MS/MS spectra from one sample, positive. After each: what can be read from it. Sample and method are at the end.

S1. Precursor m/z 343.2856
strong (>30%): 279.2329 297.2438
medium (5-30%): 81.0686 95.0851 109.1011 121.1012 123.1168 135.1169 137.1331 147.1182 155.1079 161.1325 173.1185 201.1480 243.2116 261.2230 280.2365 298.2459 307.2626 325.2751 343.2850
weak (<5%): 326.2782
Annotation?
The ion is C20H39O4+. Class: Fatty Acyls. Observed at 7.9 min.
Peak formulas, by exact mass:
343.2850: precursor
325.2751: C20H37O3+ (loss of H2O)
307.2626: C20H35O2+ (loss of 2 H2O)
297.2438: C18H33O3+ (loss of C2H6O)
279.2329: C18H31O2+ (loss of C2H8O2)
261.2230: C18H29O+ (loss of C2H10O3)
243.2116: C18H27+
201.1480: C11H21O3+
173.1185: C9H17O3+
161.1325: C12H17+
155.1079: C9H15O2+
147.1182: C11H15+
137.1331: C10H17+
135.1169: C10H15+
123.1168: C9H15+
121.1012: C9H13+
109.1011: C8H13+
95.0851: C7H11+

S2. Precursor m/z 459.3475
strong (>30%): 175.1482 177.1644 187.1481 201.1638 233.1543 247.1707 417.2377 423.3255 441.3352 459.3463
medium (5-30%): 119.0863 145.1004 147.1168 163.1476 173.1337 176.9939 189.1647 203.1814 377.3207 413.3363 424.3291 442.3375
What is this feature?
The ion is C29H47O4+. Class: Prenol lipids. Observed at 7.7 min.
Peak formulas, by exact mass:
459.3463: precursor
441.3352: C29H45O3+ (loss of H2O)
423.3255: C29H43O2+ (loss of 2 H2O)
377.3207: C28H41+ (loss of CH6O4)
247.1707: C16H23O2+
233.1543: C15H21O2+
203.1814: C15H23+
201.1638: C15H21+
189.1647: C14H21+
187.1481: C14H19+
177.1644: C13H21+
175.1482: C13H19+
173.1337: C13H17+
163.1476: C12H19+
147.1168: C11H15+
145.1004: C11H13+
119.0863: C9H11+

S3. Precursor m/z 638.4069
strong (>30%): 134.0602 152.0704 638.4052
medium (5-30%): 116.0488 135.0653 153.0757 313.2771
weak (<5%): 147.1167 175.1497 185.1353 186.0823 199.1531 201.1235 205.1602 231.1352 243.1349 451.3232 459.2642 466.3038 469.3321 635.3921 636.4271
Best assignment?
Likely formula C38H55NO7 ([M+H]+, ion C38H56NO7+). Class: Prenol lipids. Observed at 7.6 min.
Peak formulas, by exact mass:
638.4052: precursor
469.3321: C30H45O4+
175.1497: C13H19+
152.0704: C8H10NO2+
147.1167: C11H15+
134.0602: C8H8NO+
116.0488: C8H6N+
Ranked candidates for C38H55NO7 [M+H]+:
CNc1ccccc1C(=O)OC1CC2(C)C(O)CC3(C)C(C(=O)CC4C5(C)CCC(O)C(C)(CO)C5CCC43C)C2CC1(C)C=O (0.44)
CNc1ccccc1C(=O)OC1CC2(C)C(O)CC3(C)C4(C)CCC5C(C)(CO)C(O)CCC5(C)C4CC4OC43C2CC1(C)C=O (0.18)
other (0.38)

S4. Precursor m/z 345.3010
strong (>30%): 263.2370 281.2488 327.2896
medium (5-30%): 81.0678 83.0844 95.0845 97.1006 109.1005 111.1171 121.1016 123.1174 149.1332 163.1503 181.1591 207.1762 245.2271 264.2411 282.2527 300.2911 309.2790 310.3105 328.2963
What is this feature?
Likely formula C20H40O4 ([M+H]+, ion C20H41O4+). Class: Fatty Acyls. Observed at 7.6 min.
Peak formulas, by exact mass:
327.2896: C20H39O3+ (loss of H2O)
309.2790: C20H37O2+ (loss of 2 H2O)
281.2488: C18H33O2+ (loss of C2H8O2)
263.2370: C18H31O+ (loss of C2H10O3)
245.2271: C18H29+
181.1591: C12H21O+
149.1332: C11H17+
123.1174: C9H15+
121.1016: C9H13+
111.1171: C8H15+
109.1005: C8H13+
97.1006: C7H13+
95.0845: C7H11+
83.0844: C6H11+

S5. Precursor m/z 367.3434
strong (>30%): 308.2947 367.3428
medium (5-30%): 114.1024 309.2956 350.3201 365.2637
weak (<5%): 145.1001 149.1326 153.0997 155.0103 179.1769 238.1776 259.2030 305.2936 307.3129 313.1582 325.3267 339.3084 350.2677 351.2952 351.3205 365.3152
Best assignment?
The ion is C21H43N4O+. Observed at 7.0 min.
Peak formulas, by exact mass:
367.3428: precursor
350.3201: C21H40N3O+ (loss of NH3)
308.2947: C20H38NO+ (loss of CH5N3)
307.3129: C20H39N2+ (loss of CH4N2O)
305.2936: C20H37N2+ (loss of CH6N2O)
149.1326: C11H17+
114.1024: C5H12N3+

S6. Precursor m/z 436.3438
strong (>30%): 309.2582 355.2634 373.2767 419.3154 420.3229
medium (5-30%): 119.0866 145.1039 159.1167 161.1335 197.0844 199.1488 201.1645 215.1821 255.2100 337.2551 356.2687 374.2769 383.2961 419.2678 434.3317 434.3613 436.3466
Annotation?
Likely formula C26H42O4 ([M+NH4]+, ion C26H46NO4+). Class: Steroids and steroid derivatives. Observed at 8.1 min.
Peak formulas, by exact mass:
436.3466: precursor
419.3154: C26H43O4+ (loss of NH3)
383.2961: C26H39O2+ (loss of 2 H2O + NH3)
373.2767: C24H37O3+ (loss of C2H9NO)
355.2634: C24H35O2+ (loss of C2H11NO2)
337.2551: C24H33O+ (loss of C2H13NO3)
309.2582: C23H33+
201.1645: C15H21+
199.1488: C15H19+
161.1335: C12H17+
159.1167: C12H15+
119.0866: C9H11+
Ranked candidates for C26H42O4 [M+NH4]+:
CCOC(=O)CCC(C)C1CCC2C3CCC4CC(O)CCC4(C)C3CC(=O)C12C (in silico) (0.10)
other (0.90)

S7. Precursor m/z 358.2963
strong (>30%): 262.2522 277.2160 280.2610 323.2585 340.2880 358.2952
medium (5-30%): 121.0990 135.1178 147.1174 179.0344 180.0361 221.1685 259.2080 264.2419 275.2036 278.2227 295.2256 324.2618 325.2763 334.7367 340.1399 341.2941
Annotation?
The ion is C20H40NO4+. Observed at 7.3 min.
Peak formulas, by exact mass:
358.2952: precursor
340.2880: C20H38NO3+ (loss of H2O)
323.2585: C20H35O3+ (loss of H2O + NH3)
295.2256: C18H31O3+ (loss of C2H9NO)
277.2160: C18H29O2+ (loss of C2H11NO2)
262.2522: C18H32N+ (loss of C2H8O4)
259.2080: C18H27O+ (loss of C2H13NO3)
147.1174: C11H15+
135.1178: C10H15+

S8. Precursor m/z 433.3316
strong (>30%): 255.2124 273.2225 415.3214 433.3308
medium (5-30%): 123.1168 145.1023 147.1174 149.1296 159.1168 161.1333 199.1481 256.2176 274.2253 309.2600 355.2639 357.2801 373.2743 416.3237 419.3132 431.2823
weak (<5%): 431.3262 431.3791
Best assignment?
The ion is C27H45O4+. Observed at 8.2 min.
Peak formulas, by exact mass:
433.3308: precursor
419.3132: C26H43O4+ (loss of CH2)
415.3214: C27H43O3+ (loss of H2O)
373.2743: C24H37O3+ (loss of C3H8O)
357.2801: C24H37O2+ (loss of C3H8O2)
355.2639: C24H35O2+ (loss of C3H10O2)
273.2225: C19H29O+
255.2124: C19H27+
199.1481: C15H19+
161.1333: C12H17+
159.1168: C12H15+
147.1174: C11H15+
145.1023: C11H13+
123.1168: C9H15+

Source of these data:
Source: Mus musculus
Acquired on: maXis
Study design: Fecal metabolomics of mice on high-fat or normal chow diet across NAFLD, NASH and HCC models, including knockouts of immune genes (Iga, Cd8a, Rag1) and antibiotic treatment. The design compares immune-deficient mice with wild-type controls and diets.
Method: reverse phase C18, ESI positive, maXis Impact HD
Extract: ethanol-water (9:1)
Material: feces
Health: NASH, CD8KO
Strain: C57Bl/6
Genotype: Cd8a knockout
Treatment: normal chow diet
Antibiotics: none
Time: 6 months
Dataset: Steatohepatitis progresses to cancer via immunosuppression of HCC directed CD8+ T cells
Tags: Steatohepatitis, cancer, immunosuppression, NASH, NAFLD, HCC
